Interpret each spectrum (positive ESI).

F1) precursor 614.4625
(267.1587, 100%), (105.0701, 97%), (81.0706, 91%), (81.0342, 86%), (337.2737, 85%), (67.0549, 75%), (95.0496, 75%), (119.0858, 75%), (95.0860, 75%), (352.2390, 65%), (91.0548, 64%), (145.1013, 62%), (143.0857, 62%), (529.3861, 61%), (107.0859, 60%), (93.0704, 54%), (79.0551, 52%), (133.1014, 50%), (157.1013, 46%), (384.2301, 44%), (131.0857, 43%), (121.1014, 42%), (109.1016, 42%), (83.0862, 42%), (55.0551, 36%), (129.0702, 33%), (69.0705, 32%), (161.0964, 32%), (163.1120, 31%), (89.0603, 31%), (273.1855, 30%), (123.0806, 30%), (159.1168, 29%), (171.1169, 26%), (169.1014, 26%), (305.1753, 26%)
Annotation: Ion C34H64NO8+, likely [M+NH4]+ of C34H60O8; structure open. Confidence 0.94. Energy setting: 27.5.
Annotated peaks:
- 55.0551 C4H7+
- 67.0549 C5H7+
- 69.0705 C5H9+
- 79.0551 C6H7+
- 81.0342 C5H5O+
- 81.0706 C6H9+
- 83.0862 C6H11+
- 91.0548 C7H7+
- 93.0704 C7H9+
- 95.0496 C6H7O+
- 95.0860 C7H11+
- 105.0701 C8H9+
- 107.0859 C8H11+
- 109.1016 C8H13+
- 119.0858 C9H11+
- 121.1014 C9H13+
- 123.0806 C8H11O+
- 129.0702 C10H9+
- 131.0857 C10H11+
- 133.1014 C10H13+
- 143.0857 C11H11+
- 145.1013 C11H13+
- 157.1013 C12H13+
- 159.1168 C12H15+
- 161.0964 C11H13O+
- 163.1120 C11H15O+
- 169.1014 C13H13+
- 171.1169 C13H15+
- 267.1587 C15H23O4+
- 273.1855 C18H25O2+
- 305.1753 C18H25O4+
- 337.2737 C21H37O3+

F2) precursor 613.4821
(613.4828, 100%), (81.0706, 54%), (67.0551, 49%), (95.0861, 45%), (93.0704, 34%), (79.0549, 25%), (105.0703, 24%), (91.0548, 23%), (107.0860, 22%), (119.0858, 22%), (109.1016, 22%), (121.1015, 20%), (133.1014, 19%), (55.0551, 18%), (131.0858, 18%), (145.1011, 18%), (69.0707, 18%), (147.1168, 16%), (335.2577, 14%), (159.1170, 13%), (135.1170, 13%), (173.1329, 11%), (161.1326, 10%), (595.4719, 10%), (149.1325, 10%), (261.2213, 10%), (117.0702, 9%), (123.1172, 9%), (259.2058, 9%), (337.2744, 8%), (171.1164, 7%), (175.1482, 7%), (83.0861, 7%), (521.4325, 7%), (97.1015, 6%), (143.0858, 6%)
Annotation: Ion C39H65O5+, likely [M+H]+ of C39H64O5; structure open. Confidence 0.97. Energy setting: 27.5.
Annotated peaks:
- 55.0551 C4H7+
- 67.0551 C5H7+
- 69.0707 C5H9+
- 79.0549 C6H7+
- 81.0706 C6H9+
- 83.0861 C6H11+
- 91.0548 C7H7+
- 93.0704 C7H9+
- 95.0861 C7H11+
- 97.1015 C7H13+
- 105.0703 C8H9+
- 107.0860 C8H11+
- 109.1016 C8H13+
- 117.0702 C9H9+
- 119.0858 C9H11+
- 121.1015 C9H13+
- 123.1172 C9H15+
- 131.0858 C10H11+
- 133.1014 C10H13+
- 135.1170 C10H15+
- 143.0858 C11H11+
- 145.1011 C11H13+
- 147.1168 C11H15+
- 149.1325 C11H17+
- 159.1170 C12H15+
- 161.1326 C12H17+
- 171.1164 C13H15+
- 173.1329 C13H17+
- 175.1482 C13H19+
- 259.2058 C18H27O+
- 261.2213 C18H29O+
- 335.2577 C21H35O3+
- 337.2744 C21H37O3+
- 595.4719 C39H63O4+ loss of H2O
- 613.4828 C39H65O5+ precursor

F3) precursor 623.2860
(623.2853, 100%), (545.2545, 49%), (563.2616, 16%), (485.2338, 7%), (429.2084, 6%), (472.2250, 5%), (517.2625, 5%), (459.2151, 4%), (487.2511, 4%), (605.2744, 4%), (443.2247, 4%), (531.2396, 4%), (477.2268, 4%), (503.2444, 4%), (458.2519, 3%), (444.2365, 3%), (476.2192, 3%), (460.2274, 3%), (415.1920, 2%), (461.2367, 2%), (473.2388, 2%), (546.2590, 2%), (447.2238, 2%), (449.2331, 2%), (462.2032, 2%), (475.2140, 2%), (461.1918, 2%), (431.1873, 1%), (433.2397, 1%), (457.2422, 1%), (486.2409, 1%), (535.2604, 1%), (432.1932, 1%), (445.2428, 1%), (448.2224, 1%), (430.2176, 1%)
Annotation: Ion C36H39N4O6+, likely [M+H]+ of C36H38N4O6; structure open. Confidence 0.96. Energy setting: 27.5.
Annotated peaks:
- 429.2084 C29H25N4+ loss of C7H14O6
- 447.2238 C22H31N4O6+ loss of C14H8
- 460.2274 C32H30NO2+ loss of C4H9N3O4
- 473.2388 C24H33N4O6+ loss of C12H6
- 476.2192 C27H30N3O5+ loss of C9H9NO
- 477.2268 C29H33O6+ loss of C7H6N4
- 531.2396 C33H31N4O3+ loss of C3H8O3
- 545.2545 C34H33N4O3+ loss of C2H6O3
- 623.2853 C36H39N4O6+ precursor
Candidates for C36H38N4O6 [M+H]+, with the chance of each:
- C=Cc1c(C)c2cc3nc(cc4nc(cc5[nH]c(cc1[nH]2)c(C)c5CCC(=O)O)C(CCC(=O)O)=C4C)C(C)=C3C(C)OC(C)=O 0.10
- C=Cc1c(C)c2cc3nc(cc4nc(cc5[nH]c(cc1[nH]2)c(C)c5C(C)OC(C)=O)C(C)=C4CCC(=O)O)C(CCC(=O)O)=C3C 0.05
- something else 0.85

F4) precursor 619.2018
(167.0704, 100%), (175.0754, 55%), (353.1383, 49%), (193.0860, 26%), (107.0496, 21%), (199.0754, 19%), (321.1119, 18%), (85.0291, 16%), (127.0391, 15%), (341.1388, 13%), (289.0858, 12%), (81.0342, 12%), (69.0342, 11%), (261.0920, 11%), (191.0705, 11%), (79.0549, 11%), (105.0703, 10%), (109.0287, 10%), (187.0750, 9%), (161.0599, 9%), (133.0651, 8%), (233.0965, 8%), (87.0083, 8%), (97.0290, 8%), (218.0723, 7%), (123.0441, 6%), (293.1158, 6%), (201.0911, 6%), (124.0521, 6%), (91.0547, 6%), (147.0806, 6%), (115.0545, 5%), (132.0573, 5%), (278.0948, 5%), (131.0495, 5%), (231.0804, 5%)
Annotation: Composition C30H35O14+; not identified further. Confidence 0.94. Energy setting: 27.5.
Annotated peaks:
- 69.0342 C4H5O+
- 79.0549 C6H7+
- 81.0342 C5H5O+
- 85.0291 C4H5O2+
- 87.0083 C3H3O3+
- 91.0547 C7H7+
- 97.0290 C5H5O2+
- 105.0703 C8H9+
- 107.0496 C7H7O+
- 109.0287 C6H5O2+
- 115.0545 C9H7+
- 123.0441 C7H7O2+
- 127.0391 C6H7O3+
- 131.0495 C9H7O+
- 133.0651 C9H9O+
- 147.0806 C10H11O+
- 161.0599 C10H9O2+
- 167.0704 C9H11O3+
- 175.0754 C11H11O2+
- 187.0750 C12H11O2+
- 191.0705 C11H11O3+
- 193.0860 C11H13O3+
- 199.0754 C13H11O2+
- 201.0911 C13H13O2+
- 231.0804 C17H11O+
- 233.0965 C17H13O+
- 261.0920 C18H13O2+
- 289.0858 C19H13O3+
- 321.1119 C20H17O4+
- 341.1388 C20H21O5+
- 353.1383 C21H21O5+

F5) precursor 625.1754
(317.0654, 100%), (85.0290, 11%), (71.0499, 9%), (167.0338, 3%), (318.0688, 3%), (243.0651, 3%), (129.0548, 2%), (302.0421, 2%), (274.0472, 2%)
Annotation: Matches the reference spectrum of isorhamnetin-3-O-rutinoside. Formula C28H32O16, ion [M+H]+, structure COc1cc(-c2oc3cc(O)cc(O)c3c(=O)c2OC2OC(COC3OC(C)C(O)C(O)C3O)C(O)C(O)C2O)ccc1O. The spectrum does not separate it from Isorhamnetin 3-O-neohesperidoside (COc1cc(-c2oc3cc(O)cc(O)c3c(=O)c2OC2OC(CO)C(O)C(O)C2OC2OC(C)C(O)C(O)C2O)ccc1O). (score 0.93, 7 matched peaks). Energy setting: 27.5.
Annotated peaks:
- 71.0499 C4H7O+
- 85.0290 C4H5O2+
- 129.0548 C6H9O3+
- 317.0654 C16H13O7+

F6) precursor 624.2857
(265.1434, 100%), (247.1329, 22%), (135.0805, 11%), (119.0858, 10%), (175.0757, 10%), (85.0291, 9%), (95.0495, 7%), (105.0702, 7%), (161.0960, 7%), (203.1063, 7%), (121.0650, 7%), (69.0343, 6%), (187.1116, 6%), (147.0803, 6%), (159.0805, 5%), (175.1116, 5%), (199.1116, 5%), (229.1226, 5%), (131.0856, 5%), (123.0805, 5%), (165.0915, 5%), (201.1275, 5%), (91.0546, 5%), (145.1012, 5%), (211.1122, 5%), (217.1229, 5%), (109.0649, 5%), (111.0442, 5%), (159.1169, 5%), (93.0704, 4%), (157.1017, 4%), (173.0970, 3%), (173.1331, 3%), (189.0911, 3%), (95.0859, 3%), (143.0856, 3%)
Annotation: Ion C27H46NO15+, likely [M+NH4]+ of C27H42O15; structure open. Confidence 0.99. Energy setting: 27.5.
Annotated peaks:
- 69.0343 C4H5O+
- 85.0291 C4H5O2+
- 91.0546 C7H7+
- 93.0704 C7H9+
- 95.0495 C6H7O+
- 105.0702 C8H9+
- 109.0649 C7H9O+
- 111.0442 C6H7O2+
- 119.0858 C9H11+
- 121.0650 C8H9O+
- 123.0805 C8H11O+
- 131.0856 C10H11+
- 135.0805 C9H11O+
- 145.1012 C11H13+
- 147.0803 C10H11O+
- 159.0805 C11H11O+
- 159.1169 C12H15+
- 161.0960 C11H13O+
- 165.0915 C10H13O2+
- 175.0757 C11H11O2+
- 175.1116 C12H15O+
- 187.1116 C13H15O+
- 199.1116 C14H15O+
- 201.1275 C14H17O+
- 203.1063 C13H15O2+
- 211.1122 C15H15O+
- 217.1229 C14H17O2+
- 229.1226 C15H17O2+
- 247.1329 C15H19O3+
- 265.1434 C15H21O4+

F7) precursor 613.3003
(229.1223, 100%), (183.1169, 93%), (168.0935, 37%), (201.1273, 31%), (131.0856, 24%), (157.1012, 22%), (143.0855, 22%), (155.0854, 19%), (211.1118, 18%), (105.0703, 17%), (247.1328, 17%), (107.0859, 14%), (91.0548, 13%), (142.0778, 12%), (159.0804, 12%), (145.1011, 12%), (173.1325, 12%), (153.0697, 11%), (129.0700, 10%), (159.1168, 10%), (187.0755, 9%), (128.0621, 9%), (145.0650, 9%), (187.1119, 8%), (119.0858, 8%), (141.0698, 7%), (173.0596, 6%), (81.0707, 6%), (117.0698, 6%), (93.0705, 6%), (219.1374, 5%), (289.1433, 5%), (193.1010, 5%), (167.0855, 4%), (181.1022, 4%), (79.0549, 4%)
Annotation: Composition C34H45O10+; not identified further. Confidence 0.90. Energy setting: 27.5.
Annotated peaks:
- 79.0549 C6H7+
- 81.0707 C6H9+
- 91.0548 C7H7+
- 93.0705 C7H9+
- 105.0703 C8H9+
- 107.0859 C8H11+
- 117.0698 C9H9+
- 119.0858 C9H11+
- 129.0700 C10H9+
- 131.0856 C10H11+
- 141.0698 C11H9+
- 142.0778 C11H10+•
- 143.0855 C11H11+
- 145.0650 C10H9O+
- 145.1011 C11H13+
- 153.0697 C12H9+
- 155.0854 C12H11+
- 157.1012 C12H13+
- 159.0804 C11H11O+
- 159.1168 C12H15+
- 167.0855 C13H11+
- 168.0935 C13H12+•
- 173.0596 C11H9O2+
- 173.1325 C13H17+
- 181.1022 C14H13+
- 183.1169 C14H15+
- 187.0755 C12H11O2+
- 187.1119 C13H15O+
- 193.1010 C15H13+
- 201.1273 C14H17O+
- 211.1118 C15H15O+
- 219.1374 C14H19O2+
- 229.1223 C15H17O2+
- 247.1328 C15H19O3+
- 289.1433 C17H21O4+

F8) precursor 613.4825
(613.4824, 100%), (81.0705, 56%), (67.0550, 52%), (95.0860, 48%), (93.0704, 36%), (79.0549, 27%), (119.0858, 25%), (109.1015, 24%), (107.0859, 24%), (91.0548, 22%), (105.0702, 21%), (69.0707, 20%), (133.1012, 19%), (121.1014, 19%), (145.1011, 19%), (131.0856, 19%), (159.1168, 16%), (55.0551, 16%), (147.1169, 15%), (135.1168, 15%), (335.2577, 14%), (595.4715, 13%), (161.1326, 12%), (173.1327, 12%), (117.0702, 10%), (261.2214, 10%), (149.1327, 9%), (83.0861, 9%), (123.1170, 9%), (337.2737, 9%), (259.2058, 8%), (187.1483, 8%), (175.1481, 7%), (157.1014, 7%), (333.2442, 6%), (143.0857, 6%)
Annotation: Ion C39H65O5+, likely [M+H]+ of C39H64O5; structure open. Confidence 0.98. Energy setting: 27.5.
Annotated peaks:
- 55.0551 C4H7+
- 67.0550 C5H7+
- 69.0707 C5H9+
- 79.0549 C6H7+
- 81.0705 C6H9+
- 83.0861 C6H11+
- 91.0548 C7H7+
- 93.0704 C7H9+
- 95.0860 C7H11+
- 105.0702 C8H9+
- 107.0859 C8H11+
- 109.1015 C8H13+
- 117.0702 C9H9+
- 119.0858 C9H11+
- 121.1014 C9H13+
- 123.1170 C9H15+
- 131.0856 C10H11+
- 133.1012 C10H13+
- 135.1168 C10H15+
- 143.0857 C11H11+
- 145.1011 C11H13+
- 147.1169 C11H15+
- 149.1327 C11H17+
- 157.1014 C12H13+
- 159.1168 C12H15+
- 161.1326 C12H17+
- 173.1327 C13H17+
- 175.1481 C13H19+
- 187.1483 C14H19+
- 259.2058 C18H27O+
- 261.2214 C18H29O+
- 335.2577 C21H35O3+
- 337.2737 C21H37O3+
- 595.4715 C39H63O4+ loss of H2O
- 613.4824 C39H65O5+ precursor

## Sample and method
Study organism: Liriodendron chinense
Instrument: Q Exactive
Data set: Reference metabolome of Liriodendron chinense, several tissues, redundant spectra removed
